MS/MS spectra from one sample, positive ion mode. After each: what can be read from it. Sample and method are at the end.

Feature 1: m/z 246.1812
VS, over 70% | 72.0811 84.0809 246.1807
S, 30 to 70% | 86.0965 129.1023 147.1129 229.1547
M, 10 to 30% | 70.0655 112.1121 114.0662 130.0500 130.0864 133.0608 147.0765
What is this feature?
C11H24N3O3+; most likely C11H23N3O3 as [M+H]+. No structure assigned. It comes off at 0.3 min.
Candidates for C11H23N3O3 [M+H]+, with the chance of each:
N8-succinylspermidine, NCCCNCCCCNC(=O)CCC(=O)O (0.45)
none of these (0.55)
Assigned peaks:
70.0655 C4H8N+ (C7H16N2O3 lost)
72.0811 C4H10N+ (C7H14N2O3 lost)
84.0809 C5H10N+ (C6H14N2O3 lost)
86.0965 C5H12N+ (C6H12N2O3 lost)
112.1121 C7H14N+ (C4H10N2O3 lost)
114.0662 C4H8N3O+ (C7H16O2 lost)
129.1023 C6H13N2O+ (C5H11NO2 lost)
130.0500 C5H8NO3+ (C6H16N2 lost)
130.0864 C6H12NO2+ (C5H12N2O lost)
133.0608 C4H9N2O3+ (C7H15N lost)
147.0765 C5H11N2O3+ (C6H13N lost)
147.1129 C6H15N2O2+ (C5H9NO lost)
229.1547 C11H21N2O3+ (NH3 lost)
246.1807 C11H24N3O3+ precursor

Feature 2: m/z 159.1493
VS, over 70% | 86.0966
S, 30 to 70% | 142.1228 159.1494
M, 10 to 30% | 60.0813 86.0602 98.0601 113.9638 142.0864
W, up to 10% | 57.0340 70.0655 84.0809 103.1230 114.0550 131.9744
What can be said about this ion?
C8H19N2O+; most likely C8H18N2O as [M+H]+. No structure assigned. It comes off at 0.4 min.
Candidates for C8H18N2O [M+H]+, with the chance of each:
C3:0 Cadaverine, CCC(=O)NCCCCCN (0.22)
none of these (0.78)
Assigned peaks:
57.0340 C3H5O+ (C5H14N2 lost)
60.0813 C3H10N+ (C5H9NO lost)
70.0655 C4H8N+ (C4H11NO lost)
84.0809 C5H10N+ (C3H9NO lost)
86.0602 C4H8NO+ (C4H11N lost)
86.0966 C5H12N+ (C3H7NO lost)
103.1230 C5H15N2+ (C3H4O lost)
142.1228 C8H16NO+ (NH3 lost)
159.1494 C8H19N2O+ precursor

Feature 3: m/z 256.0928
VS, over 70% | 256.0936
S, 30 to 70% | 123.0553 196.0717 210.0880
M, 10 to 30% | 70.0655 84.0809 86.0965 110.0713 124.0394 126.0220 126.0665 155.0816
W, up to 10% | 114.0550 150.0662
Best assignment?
Tentative composition C10H14N3O5+. It comes off at 0.4 min.
Assigned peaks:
70.0655 C4H8N+ (C6H6N2O5 lost)
84.0809 C5H10N+ (C5H4N2O5 lost)
110.0713 C5H8N3+ (C5H6O5 lost)
114.0550 C5H8NO2+ (C5H6N2O3 lost)
123.0553 C6H7N2O+ (C4H7NO4 lost)
124.0394 C6H6NO2+ (C4H8N2O3 lost)
126.0665 C5H8N3O+ (C5H6O4 lost)
150.0662 C7H8N3O+ (C3H6O4 lost)
155.0816 C7H11N2O2+ (C3H3NO3 lost)
196.0717 C8H10N3O3+ (C2H4O2 lost)
210.0880 C9H12N3O3+ (CH2O2 lost)
256.0936 C10H14N3O5+ precursor

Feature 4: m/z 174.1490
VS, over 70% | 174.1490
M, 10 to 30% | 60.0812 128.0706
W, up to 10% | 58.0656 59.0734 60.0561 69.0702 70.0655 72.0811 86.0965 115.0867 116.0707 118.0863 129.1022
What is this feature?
The ion is C9H20NO2+. It comes off at 0.4 min.
Assigned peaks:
58.0656 C3H8N+ (C6H12O2 lost)
60.0812 C3H10N+ (C6H10O2 lost)
69.0702 C5H9+ (C4H11NO2 lost)
70.0655 C4H8N+ (C5H12O2 lost)
72.0811 C4H10N+ (C5H10O2 lost)
86.0965 C5H12N+ (C4H8O2 lost)
116.0707 C5H10NO2+ (C4H10 lost)
118.0863 C5H12NO2+ (C4H8 lost)
174.1490 C9H20NO2+ precursor

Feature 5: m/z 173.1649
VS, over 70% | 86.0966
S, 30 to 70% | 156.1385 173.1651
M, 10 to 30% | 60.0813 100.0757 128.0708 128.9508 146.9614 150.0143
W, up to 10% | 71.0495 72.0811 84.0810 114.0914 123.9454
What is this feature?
C9H21N2O+; most likely C9H20N2O as [M+H]+. No structure assigned. It comes off at 0.5 min.
Assigned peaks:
60.0813 C3H10N+ (C6H11NO lost)
71.0495 C4H7O+ (C5H14N2 lost)
72.0811 C4H10N+ (C5H11NO lost)
84.0810 C5H10N+ (C4H11NO lost)
86.0966 C5H12N+ (C4H9NO lost)
100.0757 C5H10NO+ (C4H11N lost)
114.0914 C6H12NO+ (C3H9N lost)
156.1385 C9H18NO+ (NH3 lost)
173.1651 C9H21N2O+ precursor

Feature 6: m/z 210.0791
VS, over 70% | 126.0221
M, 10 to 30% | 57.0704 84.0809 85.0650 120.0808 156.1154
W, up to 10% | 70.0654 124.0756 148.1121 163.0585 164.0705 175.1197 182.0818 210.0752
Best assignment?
C7H16NO4S+; most likely C7H15NO4S as [M+H]+. No structure assigned. Class: Fatty Acyls. It comes off at 0.6 min.
Candidates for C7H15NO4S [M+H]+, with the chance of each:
Tau-C5:0, CCCCC(=O)NCCS(=O)(=O)O (in silico) (0.08)
CC(C)CC(=O)NCCS(=O)(=O)O (in silico) (0.05)
none of these (0.87)
Assigned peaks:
57.0704 C4H9+ (C3H7NO4S lost)
70.0654 C4H8N+ (C3H8O4S lost)
84.0809 C5H10N+ (C2H6O4S lost)
85.0650 C5H9O+ (C2H7NO3S lost)
124.0756 C7H10NO+ (H6O3S lost)
126.0221 C2H8NO3S+ (C5H8O lost)

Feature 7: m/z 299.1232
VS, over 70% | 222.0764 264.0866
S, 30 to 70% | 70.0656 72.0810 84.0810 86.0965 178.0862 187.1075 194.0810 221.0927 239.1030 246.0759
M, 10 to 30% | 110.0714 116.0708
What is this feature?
Tentative composition C13H19N2O6+. It comes off at 0.7 min.
Candidates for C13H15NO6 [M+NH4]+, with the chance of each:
O=C(O)CCc1cc(O)c2n(c1=O)C(C(=O)O)CCC2 (0.16)
none of these (0.84)
Assigned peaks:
70.0656 C4H8N+
72.0810 C4H10N+
84.0810 C5H10N+
86.0965 C5H12N+
116.0708 C5H10NO2+ (C8H9NO4 lost)
178.0862 C10H12NO2+ (C3H7NO4 lost)
187.1075 C8H15N2O3+ (C5H4O3 lost)
194.0810 C10H12NO3+ (C3H7NO3 lost)
221.0927 C11H13N2O3+ (C2H6O3 lost)
222.0764 C11H12NO4+ (C2H7NO2 lost)
239.1030 C11H15N2O4+ (C2H4O2 lost)
246.0759 C13H12NO4+ (2 H2O + NH3 lost)
264.0866 C13H14NO5+ (H2O + NH3 lost)

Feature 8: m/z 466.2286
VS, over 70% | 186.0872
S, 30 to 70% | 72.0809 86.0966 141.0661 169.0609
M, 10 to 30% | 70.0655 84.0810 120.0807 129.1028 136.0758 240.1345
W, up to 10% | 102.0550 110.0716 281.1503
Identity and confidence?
C21H32N5O7+; most likely C21H31N5O7 as [M+H]+. No structure assigned. It comes off at 1.1 min.
Assigned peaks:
70.0655 C4H8N+
72.0809 C4H10N+
84.0810 C5H10N+
86.0966 C5H12N+
102.0550 C4H8NO2+
110.0716 C5H8N3+
120.0807 C8H10N+
129.1028 C6H13N2O+
136.0758 C8H10NO+
141.0661 C6H9N2O2+
169.0609 C7H9N2O3+
186.0872 C7H12N3O3+
240.1345 C11H18N3O3+
281.1503 C14H21N2O4+ (C7H11N3O3 lost)

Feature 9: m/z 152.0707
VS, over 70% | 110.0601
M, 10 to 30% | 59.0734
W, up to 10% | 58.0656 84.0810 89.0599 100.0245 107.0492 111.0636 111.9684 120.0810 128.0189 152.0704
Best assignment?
The ion is C8H10NO2+. It comes off at 1.4 min.
Assigned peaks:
110.0601 C6H8NO+ (C2H2O lost)
152.0704 C8H10NO2+ precursor

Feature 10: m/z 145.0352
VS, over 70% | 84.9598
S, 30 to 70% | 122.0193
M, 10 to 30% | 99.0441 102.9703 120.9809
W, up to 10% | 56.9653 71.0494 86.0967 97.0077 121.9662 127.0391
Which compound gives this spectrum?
Unassigned. It comes off at 1.5 min.

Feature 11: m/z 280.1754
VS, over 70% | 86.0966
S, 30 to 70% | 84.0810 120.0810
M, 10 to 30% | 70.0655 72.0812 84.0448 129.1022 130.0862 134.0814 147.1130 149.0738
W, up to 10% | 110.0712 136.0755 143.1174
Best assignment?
The ion is C12H26NO6+. This ion alone may not settle the call. It comes off at 1.8 min.
Assigned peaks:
70.0655 C4H8N+
72.0812 C4H10N+
84.0448 C4H6NO+ (C8H20O5 lost)
84.0810 C5H10N+ (C7H16O6 lost)
86.0966 C5H12N+ (C7H14O6 lost)
120.0810 C8H10N+ (C4H16O6 lost)
130.0862 C6H12NO2+ (C6H14O4 lost)
134.0814 C5H12NO3+ (C7H14O3 lost)
136.0755 C8H10NO+ (C4H16O5 lost)

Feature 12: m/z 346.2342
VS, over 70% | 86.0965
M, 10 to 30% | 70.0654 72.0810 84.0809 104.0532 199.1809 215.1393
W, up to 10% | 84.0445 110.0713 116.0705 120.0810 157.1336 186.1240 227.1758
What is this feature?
C16H32N3O5+; most likely C16H31N3O5 as [M+H]+. No structure assigned. It comes off at 2.0 min.
Assigned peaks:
70.0654 C4H8N+
72.0810 C4H10N+
84.0445 C4H6NO+
84.0809 C5H10N+
86.0965 C5H12N+
110.0713 C5H8N3+
116.0705 C5H10NO2+
120.0810 C8H10N+
157.1336 C8H17N2O+ (C8H15NO4 lost)
186.1240 C8H16N3O2+ (C8H16O3 lost)
199.1809 C11H23N2O+ (C5H9NO4 lost)
215.1393 C10H19N2O3+ (C6H13NO2 lost)
227.1758 C12H23N2O2+ (C4H9NO3 lost)

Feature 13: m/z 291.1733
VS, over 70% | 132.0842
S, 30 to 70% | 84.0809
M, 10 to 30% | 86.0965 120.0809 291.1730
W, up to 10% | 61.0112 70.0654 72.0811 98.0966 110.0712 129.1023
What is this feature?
C13H27N2O3S+; most likely C13H26N2O3S as [M+H]+. No structure assigned. It comes off at 2.2 min.
Assigned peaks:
70.0654 C4H8N+
72.0811 C4H10N+
84.0809 C5H10N+
86.0965 C5H12N+
98.0966 C6H12N+ (C7H15NO3S lost)
120.0809 C8H10N+ (C5H17NO3S lost)
129.1023 C6H13N2O+ (C7H14O2S lost)
132.0842 C6H14NS+ (C7H13NO3 lost)
291.1730 C13H27N2O3S+ precursor

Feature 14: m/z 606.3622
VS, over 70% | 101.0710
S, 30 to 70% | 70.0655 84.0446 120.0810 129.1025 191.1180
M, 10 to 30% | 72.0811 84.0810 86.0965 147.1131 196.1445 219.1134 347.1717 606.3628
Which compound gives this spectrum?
C29H48N7O7+; most likely C29H47N7O7 as [M+H]+. No structure assigned. Class: Polypeptides. It comes off at 2.4 min.
Candidates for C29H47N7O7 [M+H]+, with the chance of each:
CCC(C)C(NC(=O)C(CCC(N)=O)NC(=O)C(Cc1ccccc1)NC(=O)C(C)N)C(=O)NC(CCCCN)C(=O)O (in silico) (0.12)
none of these (0.88)
Assigned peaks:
70.0655 C4H8N+
72.0811 C4H10N+
84.0446 C4H6NO+
84.0810 C5H10N+
86.0965 C5H12N+
101.0710 C4H9N2O+
120.0810 C8H10N+
129.1025 C6H13N2O+
147.1131 C6H15N2O2+
191.1180 C11H15N2O+
196.1445 C10H18N3O+
219.1134 C12H15N2O2+
347.1717 C17H23N4O4+
606.3628 C29H48N7O7+ precursor

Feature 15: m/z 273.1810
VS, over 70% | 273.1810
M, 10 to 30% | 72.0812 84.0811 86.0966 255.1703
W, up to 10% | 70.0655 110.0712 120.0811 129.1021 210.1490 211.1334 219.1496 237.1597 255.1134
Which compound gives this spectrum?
Tentative composition C13H25N2O4+. It comes off at 2.4 min.
Assigned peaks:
70.0655 C4H8N+
72.0812 C4H10N+
84.0811 C5H10N+ (C8H15NO4 lost)
86.0966 C5H12N+ (C8H13NO4 lost)
120.0811 C8H10N+ (C5H15NO4 lost)
129.1021 C6H13N2O+ (C7H12O3 lost)
210.1490 C12H20NO2+ (CH5NO2 lost)
211.1334 C12H19O3+ (CH6N2O lost)
219.1496 C13H19N2O+ (3 H2O lost)
237.1597 C13H21N2O2+ (2 H2O lost)
255.1703 C13H23N2O3+ (H2O lost)
273.1810 C13H25N2O4+ precursor

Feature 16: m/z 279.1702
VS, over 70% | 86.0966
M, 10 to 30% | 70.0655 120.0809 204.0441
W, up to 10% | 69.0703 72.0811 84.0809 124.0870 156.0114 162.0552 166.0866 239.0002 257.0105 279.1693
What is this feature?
C15H23N2O3+; most likely C15H22N2O3 as [M+H]+. No structure assigned. It comes off at 2.6 min.
Candidates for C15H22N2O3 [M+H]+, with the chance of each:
H-Ile-Phe, CCC(C)C(N)C(=O)NC(Cc1ccccc1)C(=O)O (0.16)
H-Leu-Phe-OH, CC(C)CC(N)C(=O)NC(Cc1ccccc1)C(=O)O (0.12)
none of these (0.72)
Assigned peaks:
69.0703 C5H9+
70.0655 C4H8N+
72.0811 C4H10N+
84.0809 C5H10N+ (C10H13NO3 lost)
86.0966 C5H12N+ (C10H11NO3 lost)
120.0809 C8H10N+ (C7H13NO3 lost)
162.0552 C9H8NO2+ (C6H15NO lost)
166.0866 C9H12NO2+ (C6H11NO lost)
279.1693 C15H23N2O3+ precursor

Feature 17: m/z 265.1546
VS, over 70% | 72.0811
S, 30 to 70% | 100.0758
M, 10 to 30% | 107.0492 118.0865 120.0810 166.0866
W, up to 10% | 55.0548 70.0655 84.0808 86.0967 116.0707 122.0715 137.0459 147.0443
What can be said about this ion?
C14H21N2O3+; most likely C14H20N2O3 as [M+H]+. No structure assigned. It comes off at 2.8 min.
Candidates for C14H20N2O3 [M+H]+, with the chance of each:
Valylphenylalanine, CC(C)C(N)C(=O)NC(Cc1ccccc1)C(=O)O (0.39)
none of these (0.61)
Assigned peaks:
55.0548 C4H7+
72.0811 C4H10N+ (C10H11NO3 lost)
84.0808 C5H10N+ (C9H11NO3 lost)
100.0758 C5H10NO+ (C9H11NO2 lost)
107.0492 C7H7O+ (C7H14N2O2 lost)
118.0865 C5H12NO2+ (C9H9NO lost)
120.0810 C8H10N+ (C6H11NO3 lost)
147.0443 C9H7O2+ (C5H14N2O lost)
166.0866 C9H12NO2+ (C5H9NO lost)

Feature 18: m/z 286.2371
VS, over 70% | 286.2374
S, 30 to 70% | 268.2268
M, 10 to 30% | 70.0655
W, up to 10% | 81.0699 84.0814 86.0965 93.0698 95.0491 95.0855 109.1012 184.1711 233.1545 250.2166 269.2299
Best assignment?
C16H32NO3+; most likely C16H31NO3 as [M+H]+. No structure assigned. It comes off at 3.4 min.
Candidates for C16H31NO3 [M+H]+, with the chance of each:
CC1NC(CCCCCCCCCC(=O)O)CCC1O (in silico) (0.13)
none of these (0.87)
Assigned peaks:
70.0655 C4H8N+
81.0699 C6H9+
84.0814 C5H10N+
86.0965 C5H12N+
95.0491 C6H7O+ (C10H25NO2 lost)
95.0855 C7H11+ (C9H21NO3 lost)
109.1012 C8H13+ (C8H19NO3 lost)
250.2166 C16H28NO+ (2 H2O lost)
268.2268 C16H30NO2+ (H2O lost)
286.2374 C16H32NO3+ precursor

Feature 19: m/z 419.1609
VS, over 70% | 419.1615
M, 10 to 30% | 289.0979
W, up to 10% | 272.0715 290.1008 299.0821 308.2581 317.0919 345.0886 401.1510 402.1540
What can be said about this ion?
C19H28N2NaO5S+; most likely C19H28N2O5S as [M+Na]+. No structure assigned. It comes off at 3.9 min.
Candidates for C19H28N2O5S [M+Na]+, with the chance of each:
CC(C)(CO)C(O)C(=O)NCCC(=O)NCCSC(=O)Cc1ccccc1 (in silico) (0.21)
none of these (0.79)
Assigned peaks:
272.0715 C13H15NNaO2S+ (C6H13NO3 lost)
289.0979 C13H18N2NaO2S+ (C6H10O3 lost)
299.0821 C14H16N2NaO2S+ (C5H12O3 lost)
317.0919 C14H18N2NaO3S+ (C5H10O2 lost)
345.0886 C15H18N2NaO4S+ (C4H10O lost)
401.1510 C19H26N2NaO4S+ (H2O lost)
419.1615 C19H28N2NaO5S+ precursor

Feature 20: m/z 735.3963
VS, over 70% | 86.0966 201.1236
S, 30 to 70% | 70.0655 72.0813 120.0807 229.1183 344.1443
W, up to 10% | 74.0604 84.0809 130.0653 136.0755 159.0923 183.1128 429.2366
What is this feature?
C35H55N6O11+; most likely C35H54N6O11 as [M+H]+. No structure assigned. Class: Polypeptides. It comes off at 4.0 min.
Assigned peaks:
70.0655 C4H8N+
72.0813 C4H10N+
74.0604 C3H8NO+
84.0809 C5H10N+
86.0966 C5H12N+
120.0807 C8H10N+
130.0653 C9H8N+
136.0755 C8H10NO+
159.0923 C10H11N2+
183.1128 C9H15N2O2+
201.1236 C9H17N2O3+
229.1183 C10H17N2O4+

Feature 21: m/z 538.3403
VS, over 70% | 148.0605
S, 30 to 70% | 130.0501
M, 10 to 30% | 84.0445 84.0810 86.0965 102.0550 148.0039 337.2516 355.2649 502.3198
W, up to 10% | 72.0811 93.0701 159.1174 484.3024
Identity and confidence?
C29H48NO8+; most likely C29H47NO8 as [M+H]+. No structure assigned. It comes off at 4.1 min.
Assigned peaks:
72.0811 C4H10N+
84.0445 C4H6NO+
84.0810 C5H10N+
86.0965 C5H12N+
93.0701 C7H9+
102.0550 C4H8NO2+
130.0501 C5H8NO3+
148.0605 C5H10NO4+
159.1174 C12H15+
355.2649 C24H35O2+ (C5H13NO6 lost)

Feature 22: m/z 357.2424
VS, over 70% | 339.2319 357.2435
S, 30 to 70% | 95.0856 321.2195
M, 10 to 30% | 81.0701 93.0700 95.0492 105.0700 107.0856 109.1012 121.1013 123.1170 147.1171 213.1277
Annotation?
The ion is C23H33O3+. It comes off at 4.2 min.
Assigned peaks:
81.0701 C6H9+
93.0700 C7H9+
95.0492 C6H7O+
95.0856 C7H11+
105.0700 C8H9+
107.0856 C8H11+
109.1012 C8H13+
121.1013 C9H13+
123.1170 C9H15+
147.1171 C11H15+
213.1277 C15H17O+ (C8H16O2 lost)
339.2319 C23H31O2+ (H2O lost)
357.2435 C23H33O3+ precursor

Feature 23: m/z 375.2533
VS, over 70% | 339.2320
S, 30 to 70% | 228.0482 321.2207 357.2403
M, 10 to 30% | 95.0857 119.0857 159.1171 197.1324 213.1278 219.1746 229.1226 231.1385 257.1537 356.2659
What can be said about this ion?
The ion is C23H35O4+. It comes off at 4.2 min.
Assigned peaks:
95.0857 C7H11+
119.0857 C9H11+
159.1171 C12H15+
197.1324 C15H17+ (C8H18O4 lost)
213.1278 C15H17O+ (C8H18O3 lost)
219.1746 C15H23O+ (C8H12O3 lost)
229.1226 C15H17O2+ (C8H18O2 lost)
231.1385 C15H19O2+ (C8H16O2 lost)
257.1537 C17H21O2+ (C6H14O2 lost)
321.2207 C23H29O+ (3 H2O lost)
339.2320 C23H31O2+ (2 H2O lost)

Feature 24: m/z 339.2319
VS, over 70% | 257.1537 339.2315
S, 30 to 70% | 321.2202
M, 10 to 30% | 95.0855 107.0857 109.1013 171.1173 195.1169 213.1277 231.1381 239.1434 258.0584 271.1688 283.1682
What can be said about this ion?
Tentative composition C23H31O2+. Co-elutes with scan 22, which gives this ion as a fragment: possibly formed in the source. It comes off at 4.2 min.
Assigned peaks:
95.0855 C7H11+
107.0857 C8H11+
109.1013 C8H13+
171.1173 C13H15+ (C10H16O2 lost)
195.1169 C15H15+ (C8H16O2 lost)
213.1277 C15H17O+ (C8H14O lost)
231.1381 C15H19O2+ (C8H12 lost)
239.1434 C17H19O+ (C6H12O lost)
257.1537 C17H21O2+ (C6H10 lost)
271.1688 C18H23O2+ (C5H8 lost)
283.1682 C19H23O2+ (C4H8 lost)
321.2202 C23H29O+ (H2O lost)
339.2315 C23H31O2+ precursor

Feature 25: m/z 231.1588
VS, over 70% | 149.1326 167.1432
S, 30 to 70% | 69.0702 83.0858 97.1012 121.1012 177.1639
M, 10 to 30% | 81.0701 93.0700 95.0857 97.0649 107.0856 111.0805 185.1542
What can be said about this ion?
C12H23O4+; most likely C12H22O4 as [M+H]+. No structure assigned. It comes off at 4.4 min.
Candidates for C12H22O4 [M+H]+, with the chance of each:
Dodecanedioic acid, O=C(O)CCCCCCCCCCC(=O)O (0.39)
none of these (0.61)
Assigned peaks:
69.0702 C5H9+ (C7H14O4 lost)
81.0701 C6H9+ (C6H14O4 lost)
83.0858 C6H11+ (C6H12O4 lost)
93.0700 C7H9+ (C5H14O4 lost)
95.0857 C7H11+ (C5H12O4 lost)
97.0649 C6H9O+ (C6H14O3 lost)
97.1012 C7H13+ (C5H10O4 lost)
107.0856 C8H11+ (C4H12O4 lost)
111.0805 C7H11O+ (C5H12O3 lost)
121.1012 C9H13+ (C3H10O4 lost)
149.1326 C11H17+ (CH6O4 lost)
167.1432 C11H19O+ (CH2O2 + H2O lost)
185.1542 C11H21O2+ (CH2O2 lost)

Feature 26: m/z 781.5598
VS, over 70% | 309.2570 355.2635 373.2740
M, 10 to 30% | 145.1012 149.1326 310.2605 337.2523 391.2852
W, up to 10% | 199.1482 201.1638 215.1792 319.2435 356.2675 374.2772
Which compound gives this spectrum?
The ion is C48H77O8+. It comes off at 5.4 min.
Assigned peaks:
145.1012 C11H13+
149.1326 C11H17+
199.1482 C15H19+
201.1638 C15H21+
215.1792 C16H23+
309.2570 C23H33+
319.2435 C24H31+
337.2523 C24H33O+
355.2635 C24H35O2+
373.2740 C24H37O3+
391.2852 C24H39O4+

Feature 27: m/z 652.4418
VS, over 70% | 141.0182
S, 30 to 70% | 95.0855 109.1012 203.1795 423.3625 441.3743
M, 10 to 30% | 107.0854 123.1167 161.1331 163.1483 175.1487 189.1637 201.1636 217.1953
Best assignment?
C36H62NO9+; most likely C36H58O9 as [M+NH4]+. No structure assigned. It comes off at 5.5 min.
Assigned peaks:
95.0855 C7H11+
107.0854 C8H11+
109.1012 C8H13+
123.1167 C9H15+
141.0182 C6H5O4+
161.1331 C12H17+
163.1483 C12H19+
175.1487 C13H19+
189.1637 C14H21+
201.1636 C15H21+
203.1795 C15H23+
217.1953 C16H25+
423.3625 C30H47O+
441.3743 C30H49O2+

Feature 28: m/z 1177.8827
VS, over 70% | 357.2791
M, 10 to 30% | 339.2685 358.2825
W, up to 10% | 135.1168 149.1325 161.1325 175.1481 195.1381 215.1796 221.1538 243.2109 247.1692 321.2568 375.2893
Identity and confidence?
Unassigned. It comes off at 5.7 min.

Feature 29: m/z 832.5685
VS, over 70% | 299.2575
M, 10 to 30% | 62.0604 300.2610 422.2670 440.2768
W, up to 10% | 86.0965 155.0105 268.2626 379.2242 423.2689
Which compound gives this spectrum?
No annotation. It comes off at 5.8 min.

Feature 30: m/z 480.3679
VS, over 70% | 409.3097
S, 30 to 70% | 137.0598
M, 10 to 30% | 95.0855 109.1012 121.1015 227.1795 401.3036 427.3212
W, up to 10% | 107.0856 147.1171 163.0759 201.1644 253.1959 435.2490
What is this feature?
C28H50NO5+; most likely C28H46O5 as [M+NH4]+. No structure assigned. It comes off at 5.9 min.
Candidates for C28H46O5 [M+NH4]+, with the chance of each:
CC(C=CC(C)C1CCC2C3C(O)CC4CC(O)CCC4(C)C3CC(O)C12C)C(C)C(=O)O (0.30)
CC(C)C(C=CC(C)C1CCC2C3C(O)CC4CC(O)CCC4(C)C3CC(O)C12C)C(=O)O (0.11)
Methyl-3,7,12-trihydroxycholest-24-ene-26-oate, COC(=O)C(C)=CCCC(C)C1CCC2C3C(O)CC4CC(O)CCC4(C)C3CC(O)C12C (0.10)
CC(=CCCC(C)C1CCC2C3C(O)CC4CC(O)CC(C)C4(C)C3CC(O)C12C)C(=O)O (0.07)
none of these (0.42)
Assigned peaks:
95.0855 C7H11+
107.0856 C8H11+
109.1012 C8H13+
121.1015 C9H13+
137.0598 C8H9O2+
147.1171 C11H15+
163.0759 C10H11O2+
201.1644 C15H21+
227.1795 C17H23+
253.1959 C19H25+
401.3036 C26H41O3+ (C2H9NO2 lost)
409.3097 C28H41O2+ (H9NO3 lost)
427.3212 C28H43O3+ (2 H2O + NH3 lost)

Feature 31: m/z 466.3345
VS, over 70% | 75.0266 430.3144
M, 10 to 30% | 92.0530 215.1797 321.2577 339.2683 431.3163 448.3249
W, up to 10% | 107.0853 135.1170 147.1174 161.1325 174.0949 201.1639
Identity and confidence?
Level 3: related to the [M+H]+ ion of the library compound, CSCCCNC(=O)CCC(C)C1CCC2C3C(O)CC4CC(O)CCC4(C)C3CCC12C, with -CH2 (-14.0157 Da). Ion C27H48NO3S+, neutral C27H47NO3S. Reads as one CH2 fewer (demethylated form or lower homolog). The link is tentative. It comes off at 5.9 min.
Assigned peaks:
75.0266 C3H7S+
92.0530 C3H10NS+
107.0853 C8H11+
135.1170 C10H15+
147.1174 C11H15+
161.1325 C12H17+
174.0949 C8H16NOS+
201.1639 C15H21+
215.1797 C16H23+
321.2577 C24H33+ (C3H15NO3S lost)
339.2683 C24H35O+ (C3H13NO2S lost)
430.3144 C27H44NOS+ (2 H2O lost)
448.3249 C27H46NO2S+ (H2O lost)

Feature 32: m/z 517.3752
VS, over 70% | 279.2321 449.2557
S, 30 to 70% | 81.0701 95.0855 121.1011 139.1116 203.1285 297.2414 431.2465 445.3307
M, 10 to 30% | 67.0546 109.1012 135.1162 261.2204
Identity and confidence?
C28H53O8+; most likely C28H52O8 as [M+H]+. No structure assigned. It comes off at 6.0 min.
Assigned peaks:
67.0546 C5H7+
81.0701 C6H9+
95.0855 C7H11+
109.1012 C8H13+
121.1011 C9H13+
135.1162 C10H15+
139.1116 C9H15O+
203.1285 C10H19O4+
261.2204 C18H29O+
279.2321 C18H31O2+
297.2414 C18H33O3+
445.3307 C28H45O4+ (H8O4 lost)

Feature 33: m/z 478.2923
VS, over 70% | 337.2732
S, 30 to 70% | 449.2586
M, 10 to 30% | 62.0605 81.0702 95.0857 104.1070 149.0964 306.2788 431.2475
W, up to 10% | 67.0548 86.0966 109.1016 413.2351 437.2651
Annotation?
LPE 18:2, C23H44NO7P, [M+H]+; lysophosphatidylethanolamine by its class-specific fragments. It comes off at 6.0 min.
Assigned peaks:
62.0605 C2H8NO+
67.0548 C5H7+
81.0702 C6H9+
95.0857 C7H11+
109.1016 C8H13+
149.0964 C10H13O+
306.2788 C20H36NO+ (C3H9O6P lost)
337.2732 C21H37O3+ (C2H8NO4P lost)
437.2651 C21H42O7P+ (C2H3N lost)

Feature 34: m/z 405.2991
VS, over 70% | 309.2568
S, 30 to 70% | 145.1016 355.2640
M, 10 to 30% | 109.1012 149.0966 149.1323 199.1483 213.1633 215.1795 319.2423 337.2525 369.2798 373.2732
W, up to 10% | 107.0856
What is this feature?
Level 3: C25H40O4 | [M+H]+ | methyl (3alpha)-3-hydroxy-12-oxocholan-24-oate or isomer | COC(=O)CCC(C)C1CCC2C3CCC4CC(O)CCC4(C)C3CC(=O)C12C. It comes off at 6.3 min.
Assigned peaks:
107.0856 C8H11+
109.1012 C8H13+
145.1016 C11H13+
149.1323 C11H17+
199.1483 C15H19+
213.1633 C16H21+ (C9H20O4 lost)
215.1795 C16H23+ (C9H18O4 lost)
309.2568 C23H33+ (C2H8O4 lost)
319.2423 C24H31+ (CH10O4 lost)
337.2525 C24H33O+ (CH8O3 lost)
355.2640 C24H35O2+ (CH6O2 lost)
369.2798 C25H37O2+ (2 H2O lost)
373.2732 C24H37O3+ (CH4O lost)

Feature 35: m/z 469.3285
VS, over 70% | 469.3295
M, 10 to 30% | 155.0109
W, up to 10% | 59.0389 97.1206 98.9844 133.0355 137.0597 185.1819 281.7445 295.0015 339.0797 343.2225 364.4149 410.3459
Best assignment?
No confident match or formula. It comes off at 6.5 min.

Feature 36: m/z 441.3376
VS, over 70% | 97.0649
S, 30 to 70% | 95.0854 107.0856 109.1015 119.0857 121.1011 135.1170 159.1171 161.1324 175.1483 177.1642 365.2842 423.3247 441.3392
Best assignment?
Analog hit: Alisol B 23-acetate | CC(=O)OC(CC(C)C1=C2CC(O)C3C4(C)CCC(=O)C(C)(C)C4CCC3(C)C2(C)CC1)C1OC1(C)C | [M+H-H2O]+ | delta -56.0262 | -C3H4O. That gives C29H45O3+. The formula is firmer than the structure. It comes off at 6.7 min.
Assigned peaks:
95.0854 C7H11+
97.0649 C6H9O+
107.0856 C8H11+
109.1015 C8H13+
119.0857 C9H11+
121.1011 C9H13+
135.1170 C10H15+
159.1171 C12H15+
161.1324 C12H17+
175.1483 C13H19+
365.2842 C26H37O+ (C3H8O2 lost)
441.3392 C29H45O3+ precursor
